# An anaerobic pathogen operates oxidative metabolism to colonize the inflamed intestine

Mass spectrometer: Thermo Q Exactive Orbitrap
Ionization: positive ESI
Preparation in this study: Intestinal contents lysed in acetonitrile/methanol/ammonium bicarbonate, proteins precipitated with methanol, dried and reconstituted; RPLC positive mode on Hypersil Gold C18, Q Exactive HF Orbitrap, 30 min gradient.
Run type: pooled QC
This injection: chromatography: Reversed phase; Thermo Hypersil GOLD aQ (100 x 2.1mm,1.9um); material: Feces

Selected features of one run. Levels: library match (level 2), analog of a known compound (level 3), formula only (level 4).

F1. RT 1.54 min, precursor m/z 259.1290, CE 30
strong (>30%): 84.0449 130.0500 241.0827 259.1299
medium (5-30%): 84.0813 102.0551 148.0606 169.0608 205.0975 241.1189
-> Ion C11H19N2O5+, likely [M+H]+ of C11H18N2O5; structure open.
Fragment ions: 259.1299 precursor | 241.1189 C11H17N2O4+ loss of H2O | 205.0975 C11H13N2O2+ loss of 3 H2O | 169.0608 C7H9N2O3+ loss of C4H10O2 | 148.0606 C5H10NO4+ loss of C6H9NO | 130.0500 C5H8NO3+ loss of C6H11NO2 | 102.0551 C4H8NO2+ loss of C7H11NO3 | 84.0813 C5H10N+ loss of C6H9NO5 | 84.0449 C4H6NO+ loss of C7H13NO4

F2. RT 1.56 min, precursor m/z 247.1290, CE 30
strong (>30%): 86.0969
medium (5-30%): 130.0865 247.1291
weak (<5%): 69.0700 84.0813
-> Ion C10H19N2O5+, likely [M+H]+ of C10H18N2O5; structure open. Class: Carboxylic acids and derivatives.
Fragment ions: 247.1291 precursor | 130.0865 C6H12NO2+ loss of C4H7NO3 | 86.0969 C5H12N+ loss of C5H7NO5
Ranked candidates for C10H18N2O5 [M+H]+: Ile-Asp, CCC(C)C(N)C(=O)NC(CC(=O)O)C(=O)O 14% | Leu-Asp, CC(C)CC(N)C(=O)NC(CC(=O)O)C(=O)O 12% | Asp-Ile, CCC(C)C(NC(=O)C(N)CC(=O)O)C(=O)O 3% | none of these 71%

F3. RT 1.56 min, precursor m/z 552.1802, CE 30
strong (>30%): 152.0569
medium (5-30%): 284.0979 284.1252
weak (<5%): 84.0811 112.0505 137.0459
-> No confident match or formula.

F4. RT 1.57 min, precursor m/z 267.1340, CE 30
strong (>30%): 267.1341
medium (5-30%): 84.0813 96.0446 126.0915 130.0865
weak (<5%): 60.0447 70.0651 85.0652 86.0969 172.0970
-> Ion C13H19N2O4+, likely [M+H]+ of C13H18N2O4; structure open. Class: Carboxylic acids and derivatives.
Fragment ions: 267.1341 precursor | 172.0970 C8H14NO3+ loss of C5H5NO | 130.0865 C6H12NO2+ loss of C7H7NO2 | 126.0915 C7H12NO+ loss of C6H7NO3 | 96.0446 C5H6NO+ loss of C8H13NO3 | 86.0969 C5H12N+ loss of C8H7NO4 | 85.0652 C5H9O+ loss of C8H10N2O3 | 84.0813 C5H10N+ loss of C8H9NO4 | 70.0651 C4H8N+ loss of C9H11NO4 | 60.0447 C2H6NO+
Ranked candidates for C13H18N2O4 [M+H]+: CC(=O)NC(CCCCn1ccc(=O)cc1)C(=O)O (in silico) 12% | CC(=O)NC(CCCC[n+]1cccc(O)c1)C(=O)[O-] (in silico) 3% | none of these 85%

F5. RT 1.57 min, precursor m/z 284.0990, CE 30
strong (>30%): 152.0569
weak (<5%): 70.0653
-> Ion formula C10H14N5O5+; adduct and structure open.
Fragment ions: 152.0569 C5H6N5O+ loss of C5H8O4
Ranked candidates for C10H13N5O5 [M+H]+: Guanosine, Nc1nc2c(ncn2C2OC(CO)C(O)C2O)c(=O)[nH]1 36% | Crotonoside, Nc1nc(O)nc2c1ncn2C1OC(CO)C(O)C1O 4% | none of these 60%

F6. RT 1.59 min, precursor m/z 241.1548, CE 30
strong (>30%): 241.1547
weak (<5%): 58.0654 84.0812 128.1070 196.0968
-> Ion formula C12H21N2O3+; adduct and structure open.
Fragment ions: 241.1547 precursor | 196.0968 C10H14NO3+ loss of C2H7N | 128.1070 C7H14NO+ loss of C5H7NO2 | 84.0812 C5H10N+ loss of C7H11NO3 | 58.0654 C3H8N+ loss of C9H13NO3

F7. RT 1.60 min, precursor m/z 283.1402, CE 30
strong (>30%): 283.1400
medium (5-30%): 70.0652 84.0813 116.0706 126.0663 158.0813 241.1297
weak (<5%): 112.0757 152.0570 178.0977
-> Ion C12H19N4O4+, likely [M+H]+ of C12H18N4O4; structure open. Class: Carboxylic acids and derivatives.
Fragment ions: 283.1400 precursor | 241.1297 C10H17N4O3+ loss of C2H2O | 178.0977 C9H12N3O+ loss of C3H7NO3 | 158.0813 C7H12NO3+ loss of C5H7N3O | 126.0663 C5H8N3O+ loss of C7H11NO3 | 116.0706 C5H10NO2+ loss of C7H9N3O2 | 112.0757 C6H10NO+ loss of C6H9N3O3 | 84.0813 C5H10N+ loss of C7H9N3O4 | 70.0652 C4H8N+

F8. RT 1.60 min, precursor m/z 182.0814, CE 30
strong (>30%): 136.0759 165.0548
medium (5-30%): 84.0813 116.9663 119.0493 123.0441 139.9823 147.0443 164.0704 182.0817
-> Formula C9H11NO3, ion [M+H]+. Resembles Tyrosine (NC(Cc1ccc(O)cc1)C(=O)O) but not peak for peak; possibly an isomer.
Fragment ions: 182.0817 precursor | 165.0548 C9H9O3+ loss of NH3 | 147.0443 C9H7O2+ loss of H2O + NH3 | 136.0759 C8H10NO+ loss of CH2O2 | 123.0441 C7H7O2+ loss of C2H5NO | 119.0493 C8H7O+ loss of CH5NO2

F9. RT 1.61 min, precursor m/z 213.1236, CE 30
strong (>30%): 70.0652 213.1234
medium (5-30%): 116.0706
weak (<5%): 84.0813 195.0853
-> Ion formula C10H17N2O3+; adduct and structure open.
Fragment ions: 213.1234 precursor | 116.0706 C5H10NO2+ loss of C5H7NO | 84.0813 C5H10N+ loss of C5H7NO3 | 70.0652 C4H8N+ loss of C6H9NO3

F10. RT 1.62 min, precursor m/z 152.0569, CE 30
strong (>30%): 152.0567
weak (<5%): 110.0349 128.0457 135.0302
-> Ion formula C5H6N5O+; adduct and structure open. Class: Imidazopyrimidines.
Fragment ions: 152.0567 precursor | 135.0302 C5H3N4O+ loss of NH3 | 110.0349 C4H4N3O+ loss of CH2N2

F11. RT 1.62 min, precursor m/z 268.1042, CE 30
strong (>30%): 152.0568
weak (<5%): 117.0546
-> Ion C10H14N5O4+, likely [M+H]+ of C10H13N5O4; structure open.
Fragment ions: 152.0568 C5H6N5O+ loss of C5H8O3
Ranked candidates for C10H13N5O4 [M+H]+: 2'-Deoxyguanosine, N=c1nc(O)c2ncn(C3CC(O)C(CO)O3)c2[nH]1 17% | Nc1nc(=O)[nH]c2c1ncn2C1CC(O)C(CO)O1 4% | none of these 79%

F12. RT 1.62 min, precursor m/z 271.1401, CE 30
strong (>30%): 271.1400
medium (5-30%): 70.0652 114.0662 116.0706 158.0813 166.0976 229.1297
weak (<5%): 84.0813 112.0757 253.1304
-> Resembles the [M+H]+ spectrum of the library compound (Cc1[nH]c(NCCCC(N)C(=O)O)nc1O, m/z 229.1295); the precursor differs by +C2H2O. 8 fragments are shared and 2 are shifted. So [M+H]+ of C11H18N4O4. Treat the relationship as a lead only.
Fragment ions: 271.1400 precursor | 253.1304 C11H17N4O3+ loss of H2O | 166.0976 C8H12N3O+ loss of C3H7NO3 | 158.0813 C7H12NO3+ loss of C4H7N3O | 114.0662 C4H8N3O+ loss of C7H11NO3 | 112.0757 C6H10NO+ loss of C5H9N3O3 | 70.0652 C4H8N+

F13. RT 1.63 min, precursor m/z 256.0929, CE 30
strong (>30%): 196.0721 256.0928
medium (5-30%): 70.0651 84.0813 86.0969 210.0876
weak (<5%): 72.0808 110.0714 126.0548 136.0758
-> Ion formula C10H14N3O5+; adduct and structure open.
Fragment ions: 256.0928 precursor | 210.0876 C9H12N3O3+ loss of CH2O2 | 196.0721 C8H10N3O3+ loss of C2H4O2 | 136.0758 C8H10NO+ loss of C2H4N2O4 | 126.0548 C6H8NO2+ loss of C4H6N2O3 | 110.0714 C5H8N3+ loss of C5H6O5 | 84.0813 C5H10N+ loss of C5H4N2O5 | 72.0808 C4H10N+ loss of C6H4N2O5 | 70.0651 C4H8N+ loss of C6H6N2O5

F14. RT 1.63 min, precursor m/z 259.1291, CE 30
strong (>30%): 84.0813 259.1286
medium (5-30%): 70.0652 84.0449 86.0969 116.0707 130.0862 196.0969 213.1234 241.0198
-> Ion C11H19N2O5+, likely [M+H]+ of C11H18N2O5; structure open. Class: Carboxylic acids and derivatives.
Fragment ions: 259.1286 precursor | 213.1234 C10H17N2O3+ loss of CH2O2 | 196.0969 C10H14NO3+ loss of CH5NO2 | 130.0862 C6H12NO2+ loss of C5H7NO3 | 116.0707 C5H10NO2+ loss of C6H9NO3 | 86.0969 C5H12N+ loss of C6H7NO5 | 84.0813 C5H10N+ loss of C6H9NO5 | 84.0449 C4H6NO+ loss of C7H13NO4 | 70.0652 C4H8N+ loss of C7H11NO5

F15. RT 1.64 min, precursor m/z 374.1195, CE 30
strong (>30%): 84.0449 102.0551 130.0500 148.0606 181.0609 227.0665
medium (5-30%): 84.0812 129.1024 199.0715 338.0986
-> Ion C14H20N3O9+, likely [M+H]+ of C14H19N3O9; structure open.
Fragment ions: 338.0986 C14H16N3O7+ loss of 2 H2O | 227.0665 C9H11N2O5+ loss of C5H9NO4 | 199.0715 C8H11N2O4+ loss of C6H9NO5 | 181.0609 C8H9N2O3+ loss of C6H11NO6 | 148.0606 C5H10NO4+ | 130.0500 C5H8NO3+ | 129.1024 C6H13N2O+ | 102.0551 C4H8NO2+ | 84.0812 C5H10N+ | 84.0449 C4H6NO+
Ranked candidates: O=C(O)CCC(NC(=O)C(CC(=O)O)NC(=O)C1CCC(=O)N1)C(=O)O as [M+H]+ (in silico) 13% | Glu-Asp-Glu, NC(CCC(=O)O)C(=O)NC(CC(=O)O)C(=O)NC(CCC(=O)O)C(=O)O as [M+H-H2O]+ 7% | none of these 80%

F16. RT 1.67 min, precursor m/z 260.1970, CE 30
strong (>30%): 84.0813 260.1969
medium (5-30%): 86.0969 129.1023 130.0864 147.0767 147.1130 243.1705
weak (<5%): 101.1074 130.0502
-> Ion formula C12H26N3O3+; adduct and structure open.
Fragment ions: 260.1969 precursor | 243.1705 C12H23N2O3+ loss of NH3 | 147.1130 C6H15N2O2+ loss of C6H11NO | 147.0767 C5H11N2O3+ loss of C7H15N | 130.0864 C6H12NO2+ loss of C6H14N2O | 129.1023 C6H13N2O+ loss of C6H13NO2 | 101.1074 C5H13N2+ loss of C7H13NO3 | 86.0969 C5H12N+ loss of C7H14N2O3 | 84.0813 C5H10N+ loss of C7H16N2O3

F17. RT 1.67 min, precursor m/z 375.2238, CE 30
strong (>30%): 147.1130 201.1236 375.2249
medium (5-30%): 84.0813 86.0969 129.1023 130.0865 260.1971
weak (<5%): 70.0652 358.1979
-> Ion C16H31N4O6+, likely [M+H]+ of C16H30N4O6; structure open.
Fragment ions: 375.2249 precursor | 358.1979 C16H28N3O6+ loss of NH3 | 260.1971 C12H26N3O3+ loss of C4H5NO3 | 201.1236 C9H17N2O3+ loss of C7H14N2O3 | 147.1130 C6H15N2O2+ | 130.0865 C6H12NO2+ | 129.1023 C6H13N2O+ | 86.0969 C5H12N+ | 84.0813 C5H10N+ | 70.0652 C4H8N+
Ranked candidates for C16H30N4O6 [M+H]+: aspartylleucyllysine, CC(C)CC(NC(=O)C(N)CC(=O)O)C(=O)NC(CCCCN)C(=O)O 27% | aspartylisoleucyllysine, CCC(C)C(NC(=O)C(N)CC(=O)O)C(=O)NC(CCCCN)C(=O)O 6% | leucylaspartyllysine, CC(C)CC(N)C(=O)NC(CC(=O)O)C(=O)NC(CCCCN)C(=O)O 4% | none of these 63%

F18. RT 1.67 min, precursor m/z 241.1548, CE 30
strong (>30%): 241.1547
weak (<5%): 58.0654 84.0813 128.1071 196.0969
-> Ion formula C12H21N2O3+; adduct and structure open.
Fragment ions: 241.1547 precursor | 196.0969 C10H14NO3+ loss of C2H7N | 128.1071 C7H14NO+ loss of C5H7NO2 | 84.0813 C5H10N+ loss of C7H11NO3 | 58.0654 C3H8N+ loss of C9H13NO3

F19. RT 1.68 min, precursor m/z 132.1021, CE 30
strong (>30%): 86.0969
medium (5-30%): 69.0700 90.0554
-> Ion C6H14NO2+, likely [M+H]+ of C6H13NO2; structure open. Class: Carboxylic acids and derivatives.
Fragment ions: 90.0554 C3H8NO2+ loss of C3H6 | 86.0969 C5H12N+ loss of CH2O2 | 69.0700 C5H9+ loss of CH5NO2
Ranked candidates for C6H13NO2 [M+H]+: Leucine, CC(C)CC(N)C(=O)O 27% | Isoleucine, CCC(C)C(N)C(=O)O 6% | none of these 67%

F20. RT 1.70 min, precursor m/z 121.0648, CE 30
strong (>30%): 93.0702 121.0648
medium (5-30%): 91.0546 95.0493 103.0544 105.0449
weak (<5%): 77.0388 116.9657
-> Ion formula C8H9O+; adduct and structure open.
Fragment ions: 121.0648 precursor | 103.0544 C8H7+ loss of H2O | 95.0493 C6H7O+ loss of C2H2 | 93.0702 C7H9+ loss of CO | 91.0546 C7H7+ loss of CH2O | 77.0388 C6H5+ loss of C2H4O

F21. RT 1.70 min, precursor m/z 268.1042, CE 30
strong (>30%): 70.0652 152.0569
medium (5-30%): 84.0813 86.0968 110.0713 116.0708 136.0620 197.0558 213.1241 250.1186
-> Ion C10H14N5O4+, likely [M+H]+ of C10H13N5O4; structure open.
Fragment ions: 197.0558 C8H9N2O4+ loss of C2H5N3 | 152.0569 C5H6N5O+ loss of C5H8O3 | 136.0620 C5H6N5+ loss of C5H8O4 | 116.0708 C5H10NO2+ loss of C5H4N4O2 | 110.0713 C5H8N3+ loss of C5H6N2O4 | 84.0813 C5H10N+ loss of C5H4N4O4 | 70.0652 C4H8N+ loss of C6H6N4O4
Ranked candidates for C10H13N5O4 [M+H]+: 2'-Deoxyguanosine, N=c1nc(O)c2ncn(C3CC(O)C(CO)O3)c2[nH]1 19% | O=c1[nH]c(NC2CC(O)C(CO)O2)nc2nc[nH]c12 4% | none of these 77%

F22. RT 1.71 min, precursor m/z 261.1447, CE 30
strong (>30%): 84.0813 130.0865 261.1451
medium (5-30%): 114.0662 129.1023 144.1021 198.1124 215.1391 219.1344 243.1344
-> Ion C11H21N2O5+, likely [M+H]+ of C11H20N2O5; structure open.
Fragment ions: 261.1451 precursor | 243.1344 C11H19N2O4+ loss of H2O | 219.1344 C9H19N2O4+ loss of C2H2O | 215.1391 C10H19N2O3+ loss of CH2O2 | 198.1124 C10H16NO3+ loss of CH5NO2 | 144.1021 C7H14NO2+ loss of C4H7NO3 | 130.0865 C6H12NO2+ loss of C5H9NO3 | 129.1023 C6H13N2O+ loss of C5H8O4 | 84.0813 C5H10N+ loss of C6H11NO5
Ranked candidates for C11H20N2O5 [M+H]+: 6-amino-2-(4-carboxybutanoylamino)hexanoic acid, NCCCCC(NC(=O)CCCC(=O)O)C(=O)O 20% | 2-amino-6-(4-carboxybutanoylamino)hexanoic acid, NC(CCCCNC(=O)CCCC(=O)O)C(=O)O 6% | none of these 74%

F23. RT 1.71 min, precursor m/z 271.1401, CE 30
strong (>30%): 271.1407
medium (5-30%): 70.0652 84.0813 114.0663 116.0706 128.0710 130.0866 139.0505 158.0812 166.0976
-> Ion C11H19N4O4+, likely [M+H]+ of C11H18N4O4; structure open. Class: Carboxylic acids and derivatives.
Fragment ions: 271.1407 precursor | 166.0976 C8H12N3O+ loss of C3H7NO3 | 158.0812 C7H12NO3+ loss of C4H7N3O | 139.0505 C6H7N2O2+ loss of C5H12N2O2 | 130.0866 C6H12NO2+ loss of C5H7N3O2 | 128.0710 C6H10NO2+ loss of C5H9N3O2 | 116.0706 C5H10NO2+ loss of C6H9N3O2 | 114.0663 C4H8N3O+ loss of C7H11NO3 | 84.0813 C5H10N+ loss of C6H9N3O4 | 70.0652 C4H8N+
Ranked candidates for C11H18N4O4 [M+H]+: CC(=O)NC(CCCN=C1NC(=O)C(C)N1)C(=O)O (in silico) 19% | none of these 81%

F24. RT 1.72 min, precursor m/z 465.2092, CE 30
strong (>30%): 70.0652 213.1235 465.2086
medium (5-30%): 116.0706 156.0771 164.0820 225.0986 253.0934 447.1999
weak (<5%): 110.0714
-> Ion C20H29N6O7+, likely [M+H]+ of C20H28N6O7; structure open.
Fragment ions: 465.2086 precursor | 447.1999 C20H27N6O6+ loss of H2O | 253.0934 C10H13N4O4+ | 225.0986 C9H13N4O3+ | 213.1235 C10H17N2O3+ | 164.0820 C8H10N3O+ | 156.0771 C6H10N3O2+ | 116.0706 C5H10NO2+ | 110.0714 C5H8N3+ | 70.0652 C4H8N+
Ranked candidates for C20H28N6O7 [M+H]+: NC(CC(=O)O)C(=O)NC(Cc1cnc[nH]1)C(=O)N1CCCC1C(=O)N1CCCC1C(=O)O (in silico) 22% | none of these 78%

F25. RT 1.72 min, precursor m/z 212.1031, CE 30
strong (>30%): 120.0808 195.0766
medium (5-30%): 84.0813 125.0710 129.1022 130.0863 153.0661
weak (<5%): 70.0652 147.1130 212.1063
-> Ion formula C9H14N3O3+; adduct and structure open.
Fragment ions: 195.0766 C9H11N2O3+ loss of NH3 | 153.0661 C7H9N2O2+ loss of C2H5NO | 130.0863 C6H12NO2+ loss of C3H2N2O | 129.1022 C6H13N2O+ loss of C3HNO2 | 125.0710 C6H9N2O+ loss of C3H5NO2 | 120.0808 C8H10N+ loss of CH4N2O3 | 84.0813 C5H10N+ loss of C4H4N2O3

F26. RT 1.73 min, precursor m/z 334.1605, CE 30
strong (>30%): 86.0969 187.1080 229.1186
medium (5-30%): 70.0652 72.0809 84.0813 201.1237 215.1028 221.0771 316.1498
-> Ion C13H24N3O7+, likely [M+H]+ of C13H23N3O7; structure open.
Fragment ions: 316.1498 C13H22N3O6+ loss of H2O | 229.1186 C10H17N2O4+ loss of C3H7NO3 | 221.0771 C7H13N2O6+ loss of C6H11NO | 215.1028 C9H15N2O4+ loss of C4H9NO3 | 201.1237 C9H17N2O3+ loss of C4H7NO4 | 187.1080 C8H15N2O3+ loss of C5H9NO4 | 86.0969 C5H12N+ | 84.0813 C5H10N+ | 72.0809 C4H10N+ | 70.0652 C4H8N+

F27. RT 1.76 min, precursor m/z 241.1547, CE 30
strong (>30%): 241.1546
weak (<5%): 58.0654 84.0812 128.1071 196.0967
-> Ion formula C12H21N2O3+; adduct and structure open.
Fragment ions: 241.1546 precursor | 196.0967 C10H14NO3+ loss of C2H7N | 128.1071 C7H14NO+ loss of C5H7NO2 | 84.0812 C5H10N+ loss of C7H11NO3 | 58.0654 C3H8N+ loss of C9H13NO3
Ranked candidates: N,N-dimethyl-prolyl-proline, C[N+]1(C)CCCC1C(=O)N1CCCC1C(=O)O as [M]+ 30% | CN(C)CCC=CC(=O)N1CCCC1C(=O)O as [M+H]+ (in silico) 3% | none of these 67%

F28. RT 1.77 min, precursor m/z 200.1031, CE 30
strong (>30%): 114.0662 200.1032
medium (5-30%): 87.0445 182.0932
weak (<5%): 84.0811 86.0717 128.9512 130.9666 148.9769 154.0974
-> Ion C8H14N3O3+, likely [M+H]+ of C8H13N3O3; structure open.
Fragment ions: 200.1032 precursor | 182.0932 C8H12N3O2+ loss of H2O | 154.0974 C7H12N3O+ loss of CH2O2 | 114.0662 C4H8N3O+ loss of C4H6O2 | 87.0445 C4H7O2+ loss of C4H7N3O | 86.0717 C3H8N3+ loss of C5H6O3 | 84.0811 C5H10N+ loss of C3H4N2O3
Ranked candidates for C8H13N3O3 [M+H]+: 4-(2-imino-3-methyl-5-oxoimidazolidin-1-yl)butanoic acid, CN1CC(=O)N(CCCC(=O)O)C1=N 41% | CN1CC(=O)NC1=NCCCC(=O)O (in silico) 5% | none of these 54%

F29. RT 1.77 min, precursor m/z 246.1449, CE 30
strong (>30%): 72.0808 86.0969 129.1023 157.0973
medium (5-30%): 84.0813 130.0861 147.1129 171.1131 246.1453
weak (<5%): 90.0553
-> Ion C10H20N3O4+, likely [M+H]+ of C10H19N3O4; structure open.
Fragment ions: 246.1453 precursor | 171.1131 C8H15N2O2+ loss of C2H5NO2 | 157.0973 C7H13N2O2+ loss of C3H7NO2 | 147.1129 C6H15N2O2+ loss of C4H5NO2 | 130.0861 C6H12NO2+ loss of C4H8N2O2 | 129.1023 C6H13N2O+ loss of C4H7NO3 | 90.0553 C3H8NO2+ loss of C7H12N2O2 | 86.0969 C5H12N+ loss of C5H8N2O4 | 84.0813 C5H10N+ loss of C5H10N2O4 | 72.0808 C4H10N+ loss of C6H10N2O4

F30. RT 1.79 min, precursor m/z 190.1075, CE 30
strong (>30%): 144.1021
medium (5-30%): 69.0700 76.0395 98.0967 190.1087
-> Ion formula C8H16NO4+; adduct and structure open.
Fragment ions: 190.1087 precursor | 144.1021 C7H14NO2+ loss of CH2O2 | 98.0967 C6H12N+ loss of C2H4O4 | 76.0395 C2H6NO2+ loss of C6H10O2 | 69.0700 C5H9+ loss of C3H7NO4

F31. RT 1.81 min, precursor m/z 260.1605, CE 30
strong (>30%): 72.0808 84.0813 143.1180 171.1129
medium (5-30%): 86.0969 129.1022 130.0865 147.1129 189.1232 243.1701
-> Ion C11H22N3O4+, likely [M+H]+ of C11H21N3O4; structure open.
Fragment ions: 189.1232 C8H17N2O3+ loss of C3H5NO | 171.1129 C8H15N2O2+ loss of C3H7NO2 | 147.1129 C6H15N2O2+ loss of C5H7NO2 | 143.1180 C7H15N2O+ loss of C4H7NO3 | 130.0865 C6H12NO2+ loss of C5H10N2O2 | 129.1022 C6H13N2O+ loss of C5H9NO3 | 86.0969 C5H12N+ loss of C6H10N2O4 | 84.0813 C5H10N+ loss of C6H12N2O4 | 72.0808 C4H10N+ loss of C7H12N2O4

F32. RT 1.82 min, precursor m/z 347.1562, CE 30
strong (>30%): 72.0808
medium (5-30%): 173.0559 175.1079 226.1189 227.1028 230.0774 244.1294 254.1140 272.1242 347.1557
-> Ion C13H23N4O7+, likely [M+H]+ of C13H22N4O7; structure open.
Fragment ions: 347.1557 precursor | 272.1242 C11H18N3O5+ loss of C2H5NO2 | 254.1140 C11H16N3O4+ loss of C2H7NO3 | 244.1294 C10H18N3O4+ loss of C3H5NO3 | 230.0774 C8H12N3O5+ loss of C5H11NO2 | 227.1028 C10H15N2O4+ loss of C3H8N2O3 | 226.1189 C10H16N3O3+ loss of C3H7NO4 | 175.1079 C7H15N2O3+ loss of C6H8N2O4 | 173.0559 C6H9N2O4+ loss of C7H14N2O3 | 72.0808 C4H10N+

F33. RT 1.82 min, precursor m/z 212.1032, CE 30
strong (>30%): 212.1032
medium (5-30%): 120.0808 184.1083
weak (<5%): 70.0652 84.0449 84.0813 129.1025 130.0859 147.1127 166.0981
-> Ion formula C9H14N3O3+; adduct and structure open.
Fragment ions: 212.1032 precursor | 184.1083 C8H14N3O2+ loss of CO | 166.0981 C8H12N3O+ loss of CH2O2 | 130.0859 C6H12NO2+ loss of C3H2N2O | 129.1025 C6H13N2O+ loss of C3HNO2 | 120.0808 C8H10N+ loss of CH4N2O3 | 84.0813 C5H10N+ loss of C4H4N2O3 | 84.0449 C4H6NO+ loss of C5H8N2O2 | 70.0652 C4H8N+ loss of C5H6N2O3

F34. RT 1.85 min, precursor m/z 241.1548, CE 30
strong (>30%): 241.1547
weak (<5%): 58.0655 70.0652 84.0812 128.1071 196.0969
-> Ion formula C12H21N2O3+; adduct and structure open. Class: Carboxylic acids and derivatives.
Fragment ions: 241.1547 precursor | 196.0969 C10H14NO3+ loss of C2H7N | 128.1071 C7H14NO+ loss of C5H7NO2 | 84.0812 C5H10N+ loss of C7H11NO3 | 70.0652 C4H8N+ loss of C8H13NO3 | 58.0655 C3H8N+ loss of C9H13NO3
Ranked candidates: N,N-dimethyl-prolyl-proline, C[N+]1(C)CCCC1C(=O)N1CCCC1C(=O)O as [M]+ 30% | CN(C)CCC=CC(=O)N1CCCC1C(=O)O as [M+H]+ (in silico) 3% | none of these 67%

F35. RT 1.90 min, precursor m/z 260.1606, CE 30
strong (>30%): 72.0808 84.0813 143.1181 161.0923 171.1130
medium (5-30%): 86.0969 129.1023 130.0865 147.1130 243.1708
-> Ion C11H22N3O4+, likely [M+H]+ of C11H21N3O4; structure open.
Fragment ions: 171.1130 C8H15N2O2+ loss of C3H7NO2 | 161.0923 C6H13N2O3+ loss of C5H9NO | 147.1130 C6H15N2O2+ loss of C5H7NO2 | 143.1181 C7H15N2O+ loss of C4H7NO3 | 130.0865 C6H12NO2+ loss of C5H10N2O2 | 129.1023 C6H13N2O+ loss of C5H9NO3 | 86.0969 C5H12N+ loss of C6H10N2O4 | 84.0813 C5H10N+ loss of C6H12N2O4 | 72.0808 C4H10N+ loss of C7H12N2O4

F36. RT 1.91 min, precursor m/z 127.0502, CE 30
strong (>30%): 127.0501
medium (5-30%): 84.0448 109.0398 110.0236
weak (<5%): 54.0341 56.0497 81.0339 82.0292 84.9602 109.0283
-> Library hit: Thymine; C5H6N2O2; [M+H]+; c1(O)ncc(C)c(O)n1.
Fragment ions: 127.0501 precursor | 110.0236 C5H4NO2+ loss of NH3 | 109.0398 C5H5N2O+ loss of H2O | 84.0448 C4H6NO+ loss of HNCO | 82.0292 C4H4NO+ loss of CH3NO | 56.0497 C3H6N+ loss of C2HNO2 | 54.0341 C3H4N+ loss of C2H3NO2

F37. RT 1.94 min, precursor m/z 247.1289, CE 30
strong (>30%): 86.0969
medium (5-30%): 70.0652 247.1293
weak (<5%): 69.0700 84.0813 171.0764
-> Ion C10H19N2O5+, likely [M+H]+ of C10H18N2O5; structure open.
Fragment ions: 247.1293 precursor | 86.0969 C5H12N+ loss of C5H7NO5 | 70.0652 C4H8N+ loss of C6H11NO5
Ranked candidates for C10H18N2O5 [M+H]+: Ile-Asp, CCC(C)C(N)C(=O)NC(CC(=O)O)C(=O)O 46% | Leu-Asp, CC(C)CC(N)C(=O)NC(CC(=O)O)C(=O)O 6% | none of these 48%

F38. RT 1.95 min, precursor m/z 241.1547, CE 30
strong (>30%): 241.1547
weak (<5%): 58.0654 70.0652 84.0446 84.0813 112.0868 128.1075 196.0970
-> Ion formula C12H21N2O3+; adduct and structure open.
Fragment ions: 241.1547 precursor | 196.0970 C10H14NO3+ loss of C2H7N | 128.1075 C7H14NO+ loss of C5H7NO2 | 84.0813 C5H10N+ loss of C7H11NO3 | 84.0446 C4H6NO+ loss of C8H15NO2 | 70.0652 C4H8N+ loss of C8H13NO3 | 58.0654 C3H8N+ loss of C9H13NO3
Ranked candidates: N,N-dimethyl-prolyl-proline, C[N+]1(C)CCCC1C(=O)N1CCCC1C(=O)O as [M]+ 30% | CN(C)CCC=CC(=O)N1CCCC1C(=O)O as [M+H]+ (in silico) 3% | none of these 67%
